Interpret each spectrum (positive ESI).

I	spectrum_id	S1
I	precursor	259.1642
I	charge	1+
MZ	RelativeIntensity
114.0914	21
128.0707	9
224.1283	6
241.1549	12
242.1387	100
Likely formula C12H22N2O4 ([M+H]+, ion C12H23N2O4+). RT 1869 s.
Fragment ions: 114.0914: C6H12NO+; 128.0707: C6H10NO2+; 224.1283: C12H18NO3+; 241.1549: C12H21N2O3+; 242.1387: C12H20NO4+
Possible structures for C12H22N2O4 [M+H]+ (probability): NC(=O)CCCCC(=O)NCCCCCC(=O)O (in silico), p=0.12; none of these, p=0.88

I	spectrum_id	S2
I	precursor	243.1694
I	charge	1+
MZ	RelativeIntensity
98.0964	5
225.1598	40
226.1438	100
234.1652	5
Likely formula C12H22N2O3 ([M+H]+, ion C12H23N2O3+). RT 1874 s.
Fragment ions: 98.0964: C6H12N+; 225.1598: C12H21N2O2+; 226.1438: C12H20NO3+
Possible structures for C12H22N2O3 [M+H]+ (probability): NCCCCCCNC(=O)CC=CCC(=O)O (in silico), p=0.14; none of these, p=0.86

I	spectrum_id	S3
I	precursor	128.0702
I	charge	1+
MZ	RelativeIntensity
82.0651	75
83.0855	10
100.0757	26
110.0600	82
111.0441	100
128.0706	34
Ion formula C6H10NO2+; adduct and structure open. RT 1883 s.
Fragment ions: 82.0651: C5H8N+; 100.0757: C5H10NO+; 110.0600: C6H8NO+; 111.0441: C6H7O2+; 128.0706: C6H10NO2+ (precursor)

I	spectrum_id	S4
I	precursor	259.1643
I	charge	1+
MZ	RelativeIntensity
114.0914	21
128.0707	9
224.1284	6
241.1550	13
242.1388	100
Likely formula C12H22N2O4 ([M+H]+, ion C12H23N2O4+). RT 1906 s.
Fragment ions: 114.0914: C6H12NO+; 128.0707: C6H10NO2+; 224.1284: C12H18NO3+; 241.1550: C12H21N2O3+; 242.1388: C12H20NO4+
Possible structures for C12H22N2O4 [M+H]+ (probability): NC(=O)CCCCC(=O)NCCCCCC(=O)O (in silico), p=0.12; none of these, p=0.88

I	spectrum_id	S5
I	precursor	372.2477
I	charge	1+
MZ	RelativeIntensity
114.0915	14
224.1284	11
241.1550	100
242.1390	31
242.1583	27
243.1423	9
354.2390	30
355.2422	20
Likely formula C18H33N3O5 ([M+H]+, ion C18H34N3O5+). RT 1909 s.
Fragment ions: 114.0915: C6H12NO+; 224.1284: C12H18NO3+; 241.1550: C12H21N2O3+; 242.1390: C12H20NO4+; 354.2390: C18H32N3O4+

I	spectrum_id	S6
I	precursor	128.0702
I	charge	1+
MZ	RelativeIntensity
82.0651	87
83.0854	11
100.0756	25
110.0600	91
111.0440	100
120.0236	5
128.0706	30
Ion formula C6H10NO2+; adduct and structure open. RT 1919 s.
Fragment ions: 82.0651: C5H8N+; 100.0756: C5H10NO+; 110.0600: C6H8NO+; 111.0440: C6H7O2+; 128.0706: C6H10NO2+ (precursor)

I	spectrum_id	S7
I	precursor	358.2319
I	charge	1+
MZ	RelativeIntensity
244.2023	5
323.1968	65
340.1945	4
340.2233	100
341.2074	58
Likely formula C17H31N3O5 ([M+H]+, ion C17H32N3O5+). RT 1929 s.
Fragment ions: 244.2023: C12H26N3O2+; 323.1968: C17H27N2O4+; 340.2233: C17H30N3O4+; 341.2074: C17H29N2O5+

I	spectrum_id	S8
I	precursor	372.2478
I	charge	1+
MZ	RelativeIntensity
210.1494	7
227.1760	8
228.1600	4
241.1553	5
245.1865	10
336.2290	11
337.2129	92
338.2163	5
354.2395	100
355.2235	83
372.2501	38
Likely formula C18H33N3O5 ([M+H]+, ion C18H34N3O5+). RT 1940 s.
Fragment ions: 210.1494: C12H20NO2+; 227.1760: C12H23N2O2+; 228.1600: C12H22NO3+; 241.1553: C12H21N2O3+; 245.1865: C12H25N2O3+; 336.2290: C18H30N3O3+; 337.2129: C18H29N2O4+; 354.2395: C18H32N3O4+; 355.2235: C18H31N2O5+; 372.2501: C18H34N3O5+ (precursor)

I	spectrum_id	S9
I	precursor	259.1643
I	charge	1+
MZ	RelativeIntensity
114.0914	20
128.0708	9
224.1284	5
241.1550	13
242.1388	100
Likely formula C12H22N2O4 ([M+H]+, ion C12H23N2O4+). RT 1942 s.
Fragment ions: 114.0914: C6H12NO+; 128.0708: C6H10NO2+; 224.1284: C12H18NO3+; 241.1550: C12H21N2O3+; 242.1388: C12H20NO4+
Possible structures for C12H22N2O4 [M+H]+ (probability): NC(=O)CCCCC(=O)NCCCCCC(=O)O (in silico), p=0.12; none of these, p=0.88

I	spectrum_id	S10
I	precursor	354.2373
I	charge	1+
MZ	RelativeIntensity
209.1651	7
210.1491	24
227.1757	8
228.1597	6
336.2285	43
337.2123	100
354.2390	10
Ion formula C18H32N3O4+; adduct and structure open. RT 1949 s.
Fragment ions: 209.1651: C12H21N2O+; 210.1491: C12H20NO2+; 227.1757: C12H23N2O2+; 228.1597: C12H22NO3+; 336.2285: C18H30N3O3+; 337.2123: C18H29N2O4+; 354.2390: C18H32N3O4+ (precursor)

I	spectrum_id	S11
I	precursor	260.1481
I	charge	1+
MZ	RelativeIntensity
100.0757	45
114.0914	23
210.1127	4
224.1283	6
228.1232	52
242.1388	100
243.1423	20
Likely formula C12H21NO5 ([M+H]+, ion C12H22NO5+). RT 1969 s.
Fragment ions: 100.0757: C5H10NO+; 114.0914: C6H12NO+; 210.1127: C11H16NO3+; 224.1283: C12H18NO3+; 228.1232: C11H18NO4+; 242.1388: C12H20NO4+

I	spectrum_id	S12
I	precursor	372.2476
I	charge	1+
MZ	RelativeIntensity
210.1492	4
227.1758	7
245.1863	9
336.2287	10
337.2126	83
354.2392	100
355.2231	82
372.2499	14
Likely formula C18H33N3O5 ([M+H]+, ion C18H34N3O5+). RT 1972 s.
Fragment ions: 210.1492: C12H20NO2+; 227.1758: C12H23N2O2+; 245.1863: C12H25N2O3+; 336.2287: C18H30N3O3+; 337.2126: C18H29N2O4+; 354.2392: C18H32N3O4+; 355.2231: C18H31N2O5+; 372.2499: C18H34N3O5+ (precursor)

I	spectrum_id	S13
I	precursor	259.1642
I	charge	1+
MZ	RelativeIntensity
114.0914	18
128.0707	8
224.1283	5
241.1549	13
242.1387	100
Likely formula C12H22N2O4 ([M+H]+, ion C12H23N2O4+). RT 1973 s.
Fragment ions: 114.0914: C6H12NO+; 128.0707: C6H10NO2+; 224.1283: C12H18NO3+; 241.1549: C12H21N2O3+; 242.1387: C12H20NO4+
Possible structures for C12H22N2O4 [M+H]+ (probability): NC(=O)CCCCC(=O)NCCCCCC(=O)O (in silico), p=0.12; none of these, p=0.88

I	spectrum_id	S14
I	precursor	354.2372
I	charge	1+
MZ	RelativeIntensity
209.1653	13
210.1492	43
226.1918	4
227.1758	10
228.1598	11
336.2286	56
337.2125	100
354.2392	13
Ion formula C18H32N3O4+; adduct and structure open. RT 1994 s.
Fragment ions: 209.1653: C12H21N2O+; 210.1492: C12H20NO2+; 226.1918: C12H24N3O+; 227.1758: C12H23N2O2+; 228.1598: C12H22NO3+; 336.2286: C18H30N3O3+; 337.2125: C18H29N2O4+; 354.2392: C18H32N3O4+ (precursor)

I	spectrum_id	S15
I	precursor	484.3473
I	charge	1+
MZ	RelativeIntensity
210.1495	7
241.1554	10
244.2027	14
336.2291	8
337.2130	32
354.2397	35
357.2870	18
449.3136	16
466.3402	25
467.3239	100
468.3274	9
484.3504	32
Likely formula C24H45N5O5 ([M+H]+, ion C24H46N5O5+). RT 1996 s.
Fragment ions: 210.1495: C12H20NO2+; 241.1554: C12H21N2O3+; 244.2027: C12H26N3O2+; 336.2291: C18H30N3O3+; 337.2130: C18H29N2O4+; 354.2397: C18H32N3O4+; 357.2870: C18H37N4O3+; 449.3136: C24H41N4O4+; 466.3402: C24H44N5O4+; 467.3239: C24H43N4O5+; 484.3504: C24H46N5O5+ (precursor)

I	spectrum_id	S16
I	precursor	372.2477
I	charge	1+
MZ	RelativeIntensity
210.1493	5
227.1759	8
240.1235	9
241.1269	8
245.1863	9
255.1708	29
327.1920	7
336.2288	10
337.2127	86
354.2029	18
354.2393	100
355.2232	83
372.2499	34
Likely formula C18H33N3O5 ([M+H]+, ion C18H34N3O5+). RT 2005 s.
Fragment ions: 210.1493: C12H20NO2+; 227.1759: C12H23N2O2+; 240.1235: C12H18NO4+; 245.1863: C12H25N2O3+; 255.1708: C13H23N2O3+; 327.1920: C16H27N2O5+; 336.2288: C18H30N3O3+; 337.2127: C18H29N2O4+; 354.2393: C18H32N3O4+; 355.2232: C18H31N2O5+; 372.2499: C18H34N3O5+ (precursor)

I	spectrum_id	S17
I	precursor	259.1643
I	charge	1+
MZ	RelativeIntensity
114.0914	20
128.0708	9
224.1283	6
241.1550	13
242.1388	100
Likely formula C12H22N2O4 ([M+H]+, ion C12H23N2O4+). RT 2006 s.
Fragment ions: 114.0914: C6H12NO+; 128.0708: C6H10NO2+; 224.1283: C12H18NO3+; 241.1550: C12H21N2O3+; 242.1388: C12H20NO4+
Possible structures for C12H22N2O4 [M+H]+ (probability): NC(=O)CCCCC(=O)NCCCCCC(=O)O (in silico), p=0.12; none of these, p=0.88

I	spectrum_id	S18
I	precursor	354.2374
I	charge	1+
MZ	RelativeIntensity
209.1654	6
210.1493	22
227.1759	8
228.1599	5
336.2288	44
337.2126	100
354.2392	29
Ion formula C18H32N3O4+; adduct and structure open. RT 2030 s.
Fragment ions: 209.1654: C12H21N2O+; 210.1493: C12H20NO2+; 227.1759: C12H23N2O2+; 228.1599: C12H22NO3+; 336.2288: C18H30N3O3+; 337.2126: C18H29N2O4+; 354.2392: C18H32N3O4+ (precursor)

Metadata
Source given for the study: environmental samples
MS platform: LTQ Orbitrap Velos Pro
Preparation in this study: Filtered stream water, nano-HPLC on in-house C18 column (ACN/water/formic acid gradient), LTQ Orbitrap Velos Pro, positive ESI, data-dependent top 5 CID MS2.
Health: hydraulic fracturing impacted
Microcosm type: abiotic
Material: stream water
Treatment: DBNPA biocide
Time: day 0
Setting: Alex Branch stream
Data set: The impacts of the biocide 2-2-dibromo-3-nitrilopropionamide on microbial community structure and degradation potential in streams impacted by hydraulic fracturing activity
